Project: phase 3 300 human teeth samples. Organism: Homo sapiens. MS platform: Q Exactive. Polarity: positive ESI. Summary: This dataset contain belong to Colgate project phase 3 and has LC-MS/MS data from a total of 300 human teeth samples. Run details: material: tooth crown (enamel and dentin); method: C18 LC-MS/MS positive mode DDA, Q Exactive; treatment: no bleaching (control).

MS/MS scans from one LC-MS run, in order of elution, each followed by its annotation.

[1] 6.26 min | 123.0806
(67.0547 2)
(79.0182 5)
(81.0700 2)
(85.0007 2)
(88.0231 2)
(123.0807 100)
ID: C8H11O+; most likely C8H10O as [M+H]+. No structure assigned.
Peak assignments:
  123.0807 C8H11O+ precursor
  81.0700 C6H9+ loss of C2H2O
  79.0182 C5H3O+ loss of C3H8
  67.0547 C5H7+ loss of C3H4O
Ranked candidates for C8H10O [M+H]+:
  4-Methylbenzyl alcohol, Cc1ccc(CO)cc1, p=0.17
  7-methylidenebicyclo[2.2.1]heptan-2-one, C=C1C2CCC1C(=O)C2, p=0.03
  bicyclo[3.2.1]oct-6-en-3-one, O=C1CC2C=CC(C1)C2, p=0.03
  none of these, p=0.77

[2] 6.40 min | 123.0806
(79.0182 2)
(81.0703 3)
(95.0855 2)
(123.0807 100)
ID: C8H11O+; most likely C8H10O as [M+H]+. No structure assigned.
Peak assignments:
  123.0807 C8H11O+ precursor
  95.0855 C7H11+ loss of CO
  81.0703 C6H9+ loss of C2H2O
  79.0182 C5H3O+ loss of C3H8
Ranked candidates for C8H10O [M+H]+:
  3-methylbicyclo[2.2.1]hept-5-en-2-one, CC1C(=O)C2C=CC1C2, p=0.10
  7-methylbicyclo[2.2.1]hept-5-en-2-one, CC1C2C=CC1C(=O)C2, p=0.05
  bicyclo[3.2.1]oct-6-en-8-one, O=C1C2C=CC1CCC2, p=0.05
  none of these, p=0.80

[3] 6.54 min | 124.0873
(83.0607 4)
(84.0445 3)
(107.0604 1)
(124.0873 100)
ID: Composition C6H10N3+; not identified further. Class: Diazines.
Peak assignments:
  124.0873 C6H10N3+ precursor
  107.0604 C6H7N2+ loss of NH3
  83.0607 C4H7N2+ loss of C2H3N

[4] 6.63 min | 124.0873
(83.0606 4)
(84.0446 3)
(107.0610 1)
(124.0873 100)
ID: Composition C6H10N3+; not identified further. Class: Diazines.
Peak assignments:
  124.0873 C6H10N3+ precursor
  107.0610 C6H7N2+ loss of NH3
  83.0606 C4H7N2+ loss of C2H3N

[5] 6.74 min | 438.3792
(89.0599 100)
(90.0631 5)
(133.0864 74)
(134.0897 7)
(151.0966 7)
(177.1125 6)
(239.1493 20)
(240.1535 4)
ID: C23H52NO6+; most likely C23H48O6 as [M+NH4]+. No structure assigned. Class: Organooxygen compounds.
Peak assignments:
  239.1493 C10H23O6+ loss of C13H29N
  151.0966 C6H15O4+
Ranked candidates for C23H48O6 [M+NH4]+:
  2-[2-[2-[2-(2-tridecoxyethoxy)ethoxy]ethoxy]ethoxy]ethanol, CCCCCCCCCCCCCOCCOCCOCCOCCOCCO, p=0.13
  CCCCCCCCCCCC(C)OCCOCCOCCOCCOCCO (in silico), p=0.08
  CCCCCCCC(CCCCC)OCCOCCOCCOCCOCCO, p=0.03
  none of these, p=0.76

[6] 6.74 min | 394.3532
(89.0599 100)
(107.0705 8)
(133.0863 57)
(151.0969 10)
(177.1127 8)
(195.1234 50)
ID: C21H48NO5+; most likely C21H44O5 as [M+NH4]+. No structure assigned. Class: Organooxygen compounds.
Peak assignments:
  195.1234 C8H19O5+ loss of C13H29N
  151.0969 C6H15O4+
  107.0705 C4H11O3+
Ranked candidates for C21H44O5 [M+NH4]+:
  2-[2-[2-(2-tridecoxyethoxy)ethoxy]ethoxy]ethanol, CCCCCCCCCCCCCOCCOCCOCCOCCO, p=0.13
  2-[2-[2-(2-tridecan-7-yloxyethoxy)ethoxy]ethoxy]ethanol, CCCCCCC(CCCCCC)OCCOCCOCCOCCO, p=0.06
  CCCCCCCCCCCC(C)OCCOCCOCCOCCO (in silico), p=0.04
  none of these, p=0.77

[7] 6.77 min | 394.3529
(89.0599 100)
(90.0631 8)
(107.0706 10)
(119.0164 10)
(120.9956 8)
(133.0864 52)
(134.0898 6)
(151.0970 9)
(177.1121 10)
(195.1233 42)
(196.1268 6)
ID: C21H48NO5+; most likely C21H44O5 as [M+NH4]+. No structure assigned. Class: Organooxygen compounds.
Peak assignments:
  195.1233 C8H19O5+ loss of C13H29N
  151.0970 C6H15O4+
  107.0706 C4H11O3+
Ranked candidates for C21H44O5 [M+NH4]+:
  2-[2-[2-(2-tridecoxyethoxy)ethoxy]ethoxy]ethanol, CCCCCCCCCCCCCOCCOCCOCCOCCO, p=0.13
  2-[2-[2-(2-tridecan-7-yloxyethoxy)ethoxy]ethoxy]ethanol, CCCCCCC(CCCCCC)OCCOCCOCCOCCO, p=0.06
  CCCCCCCCCCCC(C)OCCOCCOCCOCCO (in silico), p=0.04
  none of these, p=0.77

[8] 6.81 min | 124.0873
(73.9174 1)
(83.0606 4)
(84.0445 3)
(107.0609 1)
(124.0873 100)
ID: Composition C6H10N3+; not identified further. Class: Diazines.
Peak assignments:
  124.0873 C6H10N3+ precursor
  107.0609 C6H7N2+ loss of NH3
  83.0606 C4H7N2+ loss of C2H3N

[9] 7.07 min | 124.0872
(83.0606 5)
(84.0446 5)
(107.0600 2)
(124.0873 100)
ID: Composition C6H10N3+; not identified further. Class: Diazines.
Peak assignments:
  124.0873 C6H10N3+ precursor
  107.0600 C6H7N2+ loss of NH3
  83.0606 C4H7N2+ loss of C2H3N

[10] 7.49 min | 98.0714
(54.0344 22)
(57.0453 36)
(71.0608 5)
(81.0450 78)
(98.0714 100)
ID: Composition C4H8N3+; not identified further.
Peak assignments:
  98.0714 C4H8N3+ precursor
  81.0450 C4H5N2+ loss of NH3
  71.0608 C3H7N2+ loss of HCN
  57.0453 C2H5N2+ loss of C2H3N
  54.0344 C3H4N+ loss of CH4N2

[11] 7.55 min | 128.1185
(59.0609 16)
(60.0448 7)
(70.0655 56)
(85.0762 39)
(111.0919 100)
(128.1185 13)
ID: Composition C6H14N3+; not identified further.
Peak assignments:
  128.1185 C6H14N3+ precursor
  111.0919 C6H11N2+ loss of NH3
  85.0762 C4H9N2+ loss of C2H5N
  70.0655 C4H8N+ loss of C2H6N2
  59.0609 C2H7N2+ loss of C4H7N
Ranked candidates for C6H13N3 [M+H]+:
  2-(2-methyl-4,5-dihydroimidazol-1-yl)ethanamine, CC1=NCCN1CCN, p=0.10
  none of these, p=0.90

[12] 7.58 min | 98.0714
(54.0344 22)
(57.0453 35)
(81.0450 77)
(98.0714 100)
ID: Composition C4H8N3+; not identified further.
Peak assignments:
  98.0714 C4H8N3+ precursor
  81.0450 C4H5N2+ loss of NH3
  57.0453 C2H5N2+ loss of C2H3N
  54.0344 C3H4N+ loss of CH4N2
